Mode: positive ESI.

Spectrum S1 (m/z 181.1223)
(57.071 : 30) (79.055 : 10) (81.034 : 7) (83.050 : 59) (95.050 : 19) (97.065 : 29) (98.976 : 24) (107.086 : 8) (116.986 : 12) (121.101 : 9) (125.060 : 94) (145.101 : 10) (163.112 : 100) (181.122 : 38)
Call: Fragments: 163.112 C11H15O+, 125.060 C7H9O2+, 83.050 C5H7O+, 57.071 C4H9+. Likely formula C11H16O2 ([M+H]+, ion C11H17O2+). Estimated probability 0.96. Collision energy 27.5.

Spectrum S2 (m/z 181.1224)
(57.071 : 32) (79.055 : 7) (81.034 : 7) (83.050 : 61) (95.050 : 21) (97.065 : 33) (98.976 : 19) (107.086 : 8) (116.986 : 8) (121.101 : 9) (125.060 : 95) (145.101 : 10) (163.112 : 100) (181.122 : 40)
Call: Peaks explained: 163.112 C11H15O+, 125.060 C7H9O2+, 97.065 C6H9O+, 83.050 C5H7O+. Likely formula C11H16O2 ([M+H]+, ion C11H17O2+). Estimated probability 0.96. Collision energy 27.5.

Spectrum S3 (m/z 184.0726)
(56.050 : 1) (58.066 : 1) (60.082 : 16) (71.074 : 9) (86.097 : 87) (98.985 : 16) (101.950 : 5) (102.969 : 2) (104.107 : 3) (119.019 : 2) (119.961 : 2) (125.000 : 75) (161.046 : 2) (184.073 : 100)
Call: Neutral losses: C3H9N (trimethylamine) to 125.000, H3O4P (phosphoric acid) to 86.097. Level 2: Phosphocholine | C5H15NO4P | [M]+ | C[N+](C)(C)CCOP(=O)(O)O. Belongs to Organonitrogen compounds. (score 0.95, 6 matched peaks). Collision energy 27.5.

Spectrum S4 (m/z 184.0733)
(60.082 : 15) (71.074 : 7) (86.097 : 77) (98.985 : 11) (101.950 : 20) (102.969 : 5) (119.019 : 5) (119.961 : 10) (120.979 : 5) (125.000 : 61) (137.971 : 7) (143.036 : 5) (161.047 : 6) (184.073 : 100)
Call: Assigned ions: 125.000 C2H6O4P+, 86.097 C5H12N+, 60.082 C3H10N+. Best structure, with high confidence: Phosphocholine, C[N+](C)(C)CCOP(=O)([O-])O (C5H15NO4P, [M]+). Estimated probability 0.95. Collision energy 27.5.
Chance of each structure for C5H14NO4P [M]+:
95% Phosphocholine, C[N+](C)(C)CCOP(=O)([O-])O
5% other

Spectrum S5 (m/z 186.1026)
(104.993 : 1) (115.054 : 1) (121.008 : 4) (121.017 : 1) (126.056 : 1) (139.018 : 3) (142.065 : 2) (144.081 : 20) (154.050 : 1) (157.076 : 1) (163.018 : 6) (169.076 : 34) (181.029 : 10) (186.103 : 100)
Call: Fragments: 169.076 C11H9N2+, 144.081 C10H10N+, 142.065 C10H8N+. Likely formula C11H11N3 ([M+H]+, ion C11H12N3+). Estimated probability 0.95. Collision energy 27.5.

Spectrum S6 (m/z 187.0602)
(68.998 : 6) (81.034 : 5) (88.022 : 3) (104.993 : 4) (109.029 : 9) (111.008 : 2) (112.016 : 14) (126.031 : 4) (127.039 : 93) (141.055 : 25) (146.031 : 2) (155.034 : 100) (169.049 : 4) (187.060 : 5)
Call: Fragment formulas: 155.034 C7H7O4+, 141.055 C7H9O3+, 127.039 C6H7O3+. Likely formula C8H10O5 ([M+H]+, ion C8H11O5+). Estimated probability 0.95. Collision energy 27.5.
Chance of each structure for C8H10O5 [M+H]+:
8% 5,6-dimethoxybenzene-1,2,4-triol, COc1c(O)cc(O)c(O)c1OC
7% 3,6-dimethoxybenzene-1,2,4-triol, COc1cc(O)c(OC)c(O)c1O (in silico)
4% 2,4-dimethoxybenzene-1,3,5-triol, COc1c(O)cc(O)c(OC)c1O
4% 4R-Talactone B, COC(=O)CC1=C(O)C(=O)OC1C
77% other

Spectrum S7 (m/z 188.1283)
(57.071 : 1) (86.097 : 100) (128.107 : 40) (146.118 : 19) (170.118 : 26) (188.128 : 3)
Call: Main product ions: 170.118 C9H16NO2+, 146.118 C7H16NO2+, 128.107 C7H14NO+, 86.097 C5H12N+. Likely formula C9H17NO3 ([M+H]+, ion C9H18NO3+). Likely class: Carboxylic acids and derivatives. Estimated probability 0.98. Collision energy 27.5.

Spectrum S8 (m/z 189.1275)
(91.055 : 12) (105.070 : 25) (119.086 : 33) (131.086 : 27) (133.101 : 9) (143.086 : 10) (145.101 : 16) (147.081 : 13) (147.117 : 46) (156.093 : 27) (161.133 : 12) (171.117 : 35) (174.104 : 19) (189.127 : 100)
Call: Main product ions: 171.117 C13H15+, 147.117 C11H15+, 131.086 C10H11+, 119.086 C9H11+. Composition C13H17O+; not identified further. Estimated probability 1.00. Collision energy 27.5.
Chance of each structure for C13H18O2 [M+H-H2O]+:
7% CC(=O)C=C=C1C(C)=CC(O)CC1(C)C
5% C=C1C=CCC(C)(C)C1(O)C=CC(C)=O
88% other

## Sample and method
Species named by the depositors: Sagittaria trifolia
Acquired on: Q Exactive
Study: Reference metabolome of Sagittaria trifolia, several tissues, redundant spectra removed
